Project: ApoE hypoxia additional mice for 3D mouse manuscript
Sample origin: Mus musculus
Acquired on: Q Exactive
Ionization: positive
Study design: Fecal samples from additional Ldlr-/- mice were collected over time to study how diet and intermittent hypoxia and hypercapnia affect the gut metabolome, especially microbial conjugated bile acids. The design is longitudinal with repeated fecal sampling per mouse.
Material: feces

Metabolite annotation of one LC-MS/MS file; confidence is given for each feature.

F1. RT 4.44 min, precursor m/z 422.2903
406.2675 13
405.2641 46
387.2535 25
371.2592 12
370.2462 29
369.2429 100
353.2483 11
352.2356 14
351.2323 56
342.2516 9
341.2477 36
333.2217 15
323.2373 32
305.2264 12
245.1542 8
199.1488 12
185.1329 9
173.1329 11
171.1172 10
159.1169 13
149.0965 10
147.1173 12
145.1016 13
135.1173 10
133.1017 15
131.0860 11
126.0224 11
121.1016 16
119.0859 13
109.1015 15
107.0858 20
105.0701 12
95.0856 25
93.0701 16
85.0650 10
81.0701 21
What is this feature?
Likely formula C24H36O5 ([M+NH4]+, ion C24H40NO5+). Class: Steroids and steroid derivatives.
Peak formulas, by exact mass: 81.0701 C6H9+ | 85.0650 C5H9O+ | 93.0701 C7H9+ | 95.0856 C7H11+ | 105.0701 C8H9+ | 107.0858 C8H11+ | 109.1015 C8H13+ | 119.0859 C9H11+ | 121.1016 C9H13+ | 131.0860 C10H11+ | 133.1017 C10H13+ | 135.1173 C10H15+ | 145.1016 C11H13+ | 147.1173 C11H15+ | 149.0965 C10H13O+ | 159.1169 C12H15+ | 171.1172 C13H15+ | 173.1329 C13H17+ | 185.1329 C14H17+ | 199.1488 C15H19+ | 245.1542 C16H21O2+ | 305.2264 C23H29+ | 323.2373 C23H31O+ (loss of CH9NO4) | 333.2217 C24H29O+ (loss of H11NO4) | 341.2477 C23H33O2+ (loss of CH7NO3) | 351.2323 C24H31O2+ (loss of H9NO3) | 369.2429 C24H33O3+ (loss of 2 H2O + NH3) | 387.2535 C24H35O4+ (loss of H2O + NH3) | 405.2641 C24H37O5+ (loss of NH3)

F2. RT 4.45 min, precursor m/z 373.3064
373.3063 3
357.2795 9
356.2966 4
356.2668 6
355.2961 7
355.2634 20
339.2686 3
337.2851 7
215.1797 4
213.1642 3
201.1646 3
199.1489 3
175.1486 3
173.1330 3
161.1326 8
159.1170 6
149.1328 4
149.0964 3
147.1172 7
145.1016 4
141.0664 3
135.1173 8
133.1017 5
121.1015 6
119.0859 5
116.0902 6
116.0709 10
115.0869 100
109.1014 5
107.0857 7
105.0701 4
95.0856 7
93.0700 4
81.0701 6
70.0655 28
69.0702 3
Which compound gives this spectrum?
Likely formula C20H40N2O4 ([M+H]+, ion C20H41N2O4+). Class: Carboxylic acids and derivatives.
Peak formulas, by exact mass: 70.0655 C4H8N+ | 81.0701 C6H9+ | 93.0700 C7H9+ | 95.0856 C7H11+ | 107.0857 C8H11+ | 109.1014 C8H13+ | 115.0869 C5H11N2O+ | 116.0709 C5H10NO2+ | 119.0859 C9H11+ | 121.1015 C9H13+ | 133.1017 C10H13+ | 135.1173 C10H15+ | 147.1172 C11H15+ | 149.1328 C11H17+ | 159.1170 C12H15+ | 161.1326 C12H17+ | 337.2851 C20H37N2O2+ (loss of 2 H2O) | 355.2961 C20H39N2O3+ (loss of H2O) | 373.3063 precursor

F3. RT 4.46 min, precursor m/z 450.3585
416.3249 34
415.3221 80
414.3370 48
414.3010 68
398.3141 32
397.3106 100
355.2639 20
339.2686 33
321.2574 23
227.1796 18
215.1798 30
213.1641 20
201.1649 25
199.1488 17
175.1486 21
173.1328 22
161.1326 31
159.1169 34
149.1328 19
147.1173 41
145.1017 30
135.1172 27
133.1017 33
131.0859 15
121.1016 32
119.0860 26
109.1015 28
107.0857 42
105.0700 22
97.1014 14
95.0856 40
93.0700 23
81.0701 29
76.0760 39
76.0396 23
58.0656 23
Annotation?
The ion is C27H48NO4+.
Peak formulas, by exact mass: 58.0656 C3H8N+ | 76.0396 C2H6NO2+ | 76.0760 C3H10NO+ | 81.0701 C6H9+ | 93.0700 C7H9+ | 95.0856 C7H11+ | 97.1014 C7H13+ | 105.0700 C8H9+ | 107.0857 C8H11+ | 109.1015 C8H13+ | 119.0860 C9H11+ | 121.1016 C9H13+ | 131.0859 C10H11+ | 133.1017 C10H13+ | 135.1172 C10H15+ | 145.1017 C11H13+ | 147.1173 C11H15+ | 149.1328 C11H17+ | 159.1169 C12H15+ | 161.1326 C12H17+ | 173.1328 C13H17+ | 175.1486 C13H19+ | 199.1488 C15H19+ | 201.1649 C15H21+ | 213.1641 C16H21+ | 215.1798 C16H23+ | 227.1796 C17H23+ | 321.2574 C24H33+ | 339.2686 C24H35O+ | 355.2639 C24H35O2+ (loss of C3H13NO2) | 397.3106 C27H41O2+ (loss of 2 H2O + NH3) | 414.3370 C27H44NO2+ (loss of 2 H2O) | 415.3221 C27H43O3+ (loss of H2O + NH3)

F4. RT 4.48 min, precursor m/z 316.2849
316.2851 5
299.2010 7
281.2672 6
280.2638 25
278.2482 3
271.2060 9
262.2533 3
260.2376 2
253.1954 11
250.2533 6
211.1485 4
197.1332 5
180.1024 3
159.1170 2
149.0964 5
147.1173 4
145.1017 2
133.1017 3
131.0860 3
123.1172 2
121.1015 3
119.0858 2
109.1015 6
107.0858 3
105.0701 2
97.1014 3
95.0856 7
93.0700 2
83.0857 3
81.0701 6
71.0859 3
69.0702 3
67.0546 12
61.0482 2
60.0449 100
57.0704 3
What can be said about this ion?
Likely formula C18H37NO3 ([M+H]+, ion C18H38NO3+).
Peak formulas, by exact mass: 60.0449 C2H6NO+ | 67.0546 C5H7+ | 81.0701 C6H9+ | 95.0856 C7H11+ | 109.1015 C8H13+ | 149.0964 C10H13O+ | 250.2533 C17H32N+ (loss of CH6O3) | 280.2638 C18H34NO+ (loss of 2 H2O) | 316.2851 precursor

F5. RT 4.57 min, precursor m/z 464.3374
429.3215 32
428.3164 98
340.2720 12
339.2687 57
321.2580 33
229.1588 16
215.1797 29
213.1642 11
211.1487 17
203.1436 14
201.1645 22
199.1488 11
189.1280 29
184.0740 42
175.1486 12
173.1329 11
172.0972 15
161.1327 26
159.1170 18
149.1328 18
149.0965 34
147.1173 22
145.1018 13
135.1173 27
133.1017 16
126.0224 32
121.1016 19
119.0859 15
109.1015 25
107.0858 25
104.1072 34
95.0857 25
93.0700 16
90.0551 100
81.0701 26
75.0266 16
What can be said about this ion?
Putatively Alanine conjugated chenodeoxycholic acid (C27H45NO5, [M+H]+): CC(NC(=O)CCC(C)C1CCC2C3C(O)CC4CC(O)CCC4(C)C3CCC12C)C(=O)O.
Peak formulas, by exact mass: 81.0701 C6H9+ | 90.0551 C3H8NO2+ | 93.0700 C7H9+ | 95.0857 C7H11+ | 104.1072 C5H14NO+ | 107.0858 C8H11+ | 109.1015 C8H13+ | 119.0859 C9H11+ | 121.1016 C9H13+ | 133.1017 C10H13+ | 135.1173 C10H15+ | 145.1018 C11H13+ | 147.1173 C11H15+ | 149.0965 C10H13O+ | 149.1328 C11H17+ | 159.1170 C12H15+ | 161.1327 C12H17+ | 172.0972 C8H14NO3+ | 173.1329 C13H17+ | 175.1486 C13H19+ | 184.0740 C9H12O4+• | 189.1280 C13H17O+ | 199.1488 C15H19+ | 201.1645 C15H21+ | 203.1436 C14H19O+ | 211.1487 C16H19+ | 213.1642 C16H21+ | 215.1797 C16H23+ | 229.1588 C16H21O+ | 321.2580 C24H33+ | 339.2687 C24H35O+ | 428.3164 C27H42NO3+ (loss of 2 H2O)

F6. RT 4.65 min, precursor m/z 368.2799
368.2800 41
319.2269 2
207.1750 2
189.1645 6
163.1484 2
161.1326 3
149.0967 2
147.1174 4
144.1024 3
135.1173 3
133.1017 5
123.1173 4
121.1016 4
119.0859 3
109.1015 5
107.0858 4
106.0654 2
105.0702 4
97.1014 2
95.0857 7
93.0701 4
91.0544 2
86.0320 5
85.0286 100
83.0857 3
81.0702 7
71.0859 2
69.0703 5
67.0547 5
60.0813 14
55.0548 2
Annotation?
The ion is C21H38NO4+. Class: Fatty Acyls.
Peak formulas, by exact mass: 60.0813 C3H10N+ | 67.0547 C5H7+ | 69.0703 C5H9+ | 81.0702 C6H9+ | 85.0286 C4H5O2+ | 95.0857 C7H11+ | 109.1015 C8H13+ | 133.1017 C10H13+ | 189.1645 C14H21+ | 368.2800 precursor

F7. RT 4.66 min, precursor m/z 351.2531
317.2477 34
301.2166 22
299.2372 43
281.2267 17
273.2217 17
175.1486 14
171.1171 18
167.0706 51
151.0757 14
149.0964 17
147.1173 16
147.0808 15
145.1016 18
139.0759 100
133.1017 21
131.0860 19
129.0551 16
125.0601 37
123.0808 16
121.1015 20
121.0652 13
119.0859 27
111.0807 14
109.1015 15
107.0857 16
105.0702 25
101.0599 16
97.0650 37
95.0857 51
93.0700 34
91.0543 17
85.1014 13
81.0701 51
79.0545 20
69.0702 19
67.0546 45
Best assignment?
The ion is C21H35O4+.
Peak formulas, by exact mass: 67.0546 C5H7+ | 69.0702 C5H9+ | 79.0545 C6H7+ | 81.0701 C6H9+ | 85.1014 C6H13+ | 91.0543 C7H7+ | 93.0700 C7H9+ | 95.0857 C7H11+ | 97.0650 C6H9O+ | 101.0599 C5H9O2+ | 105.0702 C8H9+ | 107.0857 C8H11+ | 109.1015 C8H13+ | 111.0807 C7H11O+ | 119.0859 C9H11+ | 121.0652 C8H9O+ | 121.1015 C9H13+ | 123.0808 C8H11O+ | 125.0601 C7H9O2+ | 129.0551 C6H9O3+ | 131.0860 C10H11+ | 133.1017 C10H13+ | 139.0759 C8H11O2+ | 145.1016 C11H13+ | 147.0808 C10H11O+ | 147.1173 C11H15+ | 149.0964 C10H13O+ | 151.0757 C9H11O2+ | 167.0706 C9H11O3+ | 171.1171 C13H15+ | 175.1486 C13H19+ | 273.2217 C19H29O+ (loss of C2H6O3) | 301.2166 C20H29O2+ (loss of CH6O2)

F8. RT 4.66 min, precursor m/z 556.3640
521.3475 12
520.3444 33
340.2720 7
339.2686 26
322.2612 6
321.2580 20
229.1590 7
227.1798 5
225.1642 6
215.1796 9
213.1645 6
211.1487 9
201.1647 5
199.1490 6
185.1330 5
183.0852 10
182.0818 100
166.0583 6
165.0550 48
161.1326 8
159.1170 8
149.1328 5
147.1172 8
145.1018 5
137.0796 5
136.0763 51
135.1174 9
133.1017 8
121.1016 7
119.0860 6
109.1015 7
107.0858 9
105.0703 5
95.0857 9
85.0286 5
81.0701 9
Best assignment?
Level 2: Tyr-DCA | C33H49NO6 | [M+H]+ | CC(CCC(=O)NC(Cc1ccc(O)cc1)C(=O)O)C1CCC2C3CCC4CC(O)CCC4(C)C3CC(O)C12C Ambiguous: Tyr-HDCA (CC(CCC(=O)NC(Cc1ccc(O)cc1)C(=O)O)C1CCC2C3CC(O)C4CC(O)CCC4(C)C3CCC12C) fits too.
Peak formulas, by exact mass: 81.0701 C6H9+ | 95.0857 C7H11+ | 107.0858 C8H11+ | 109.1015 C8H13+ | 119.0860 C9H11+ | 121.1016 C9H13+ | 133.1017 C10H13+ | 135.1174 C10H15+ | 136.0763 C8H10NO+ | 145.1018 C11H13+ | 147.1172 C11H15+ | 149.1328 C11H17+ | 159.1170 C12H15+ | 161.1326 C12H17+ | 165.0550 C9H9O3+ | 182.0818 C9H12NO3+ | 185.1330 C14H17+ | 199.1490 C15H19+ | 201.1647 C15H21+ | 211.1487 C16H19+ | 213.1645 C16H21+ | 215.1796 C16H23+ | 225.1642 C17H21+ | 227.1798 C17H23+ | 229.1590 C16H21O+ | 321.2580 C24H33+ | 339.2686 C24H35O+ | 520.3444 C33H46NO4+ (loss of 2 H2O)

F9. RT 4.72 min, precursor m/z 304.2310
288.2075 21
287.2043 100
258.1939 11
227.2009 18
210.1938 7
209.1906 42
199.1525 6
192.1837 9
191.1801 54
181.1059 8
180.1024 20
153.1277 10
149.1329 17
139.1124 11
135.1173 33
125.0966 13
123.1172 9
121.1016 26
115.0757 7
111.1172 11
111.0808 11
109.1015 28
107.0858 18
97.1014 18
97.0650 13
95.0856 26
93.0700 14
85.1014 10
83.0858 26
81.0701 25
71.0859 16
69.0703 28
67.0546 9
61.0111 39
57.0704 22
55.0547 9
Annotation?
The ion is C16H34NO2S+.
Peak formulas, by exact mass: 55.0547 C4H7+ | 57.0704 C4H9+ | 61.0111 C2H5S+ | 67.0546 C5H7+ | 69.0703 C5H9+ | 71.0859 C5H11+ | 81.0701 C6H9+ | 83.0858 C6H11+ | 85.1014 C6H13+ | 93.0700 C7H9+ | 95.0856 C7H11+ | 97.0650 C6H9O+ | 97.1014 C7H13+ | 107.0858 C8H11+ | 109.1015 C8H13+ | 111.0808 C7H11O+ | 111.1172 C8H15+ | 115.0757 C6H11O2+ | 121.1016 C9H13+ | 123.1172 C9H15+ | 125.0966 C8H13O+ | 135.1173 C10H15+ | 139.1124 C9H15O+ | 149.1329 C11H17+ | 153.1277 C10H17O+ | 191.1801 C14H23+ | 199.1525 C12H23S+ | 209.1906 C14H25O+ (loss of C2H9NOS) | 227.2009 C14H27O2+ (loss of C2H7NS) | 287.2043 C16H31O2S+ (loss of NH3)

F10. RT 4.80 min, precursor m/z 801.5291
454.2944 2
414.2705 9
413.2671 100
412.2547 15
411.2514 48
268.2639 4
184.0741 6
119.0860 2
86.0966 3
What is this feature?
Unknown.

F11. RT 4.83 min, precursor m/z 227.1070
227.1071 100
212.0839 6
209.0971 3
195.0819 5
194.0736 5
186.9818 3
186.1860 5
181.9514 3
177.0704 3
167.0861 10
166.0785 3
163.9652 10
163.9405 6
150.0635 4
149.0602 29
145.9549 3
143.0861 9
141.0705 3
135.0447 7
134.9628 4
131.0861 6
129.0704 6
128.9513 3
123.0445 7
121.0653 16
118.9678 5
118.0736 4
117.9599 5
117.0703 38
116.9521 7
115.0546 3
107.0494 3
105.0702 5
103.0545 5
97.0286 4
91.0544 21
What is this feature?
The ion is C15H15O2+.
Peak formulas, by exact mass: 91.0544 C7H7+ | 97.0286 C5H5O2+ | 103.0545 C8H7+ | 105.0702 C8H9+ | 107.0494 C7H7O+ | 115.0546 C9H7+ | 117.0703 C9H9+ | 121.0653 C8H9O+ | 123.0445 C7H7O2+ | 129.0704 C10H9+ (loss of C5H6O2) | 131.0861 C10H11+ (loss of C5H4O2) | 135.0447 C8H7O2+ (loss of C7H8) | 141.0705 C11H9+ (loss of C4H6O2) | 143.0861 C11H11+ (loss of C4H4O2) | 149.0602 C9H9O2+ (loss of C6H6) | 167.0861 C13H11+ (loss of C2H4O2) | 177.0704 C14H9+ (loss of CH6O2) | 194.0736 C14H10O+• | 209.0971 C15H13O+ (loss of H2O) | 212.0839 C14H12O2+• | 227.1071 precursor

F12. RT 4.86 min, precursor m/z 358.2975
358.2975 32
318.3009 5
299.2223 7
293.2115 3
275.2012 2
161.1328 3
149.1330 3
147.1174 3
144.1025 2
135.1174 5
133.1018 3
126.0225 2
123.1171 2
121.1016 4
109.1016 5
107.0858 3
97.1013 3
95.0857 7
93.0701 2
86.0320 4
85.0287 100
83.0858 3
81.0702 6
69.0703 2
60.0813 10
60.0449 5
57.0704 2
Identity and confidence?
[M+H]+ of CAR 13:0, C20H39NO4 (rule-based lipid annotation). The spectrum gives chain length, not branching or attachment site.
Peak formulas, by exact mass: 60.0449 C2H6NO+ | 60.0813 C3H10N+ | 81.0702 C6H9+ | 85.0287 C4H5O2+ | 95.0857 C7H11+ | 109.1016 C8H13+ | 135.1174 C10H15+ | 299.2223 C17H31O4+ (loss of C3H9N) | 358.2975 precursor
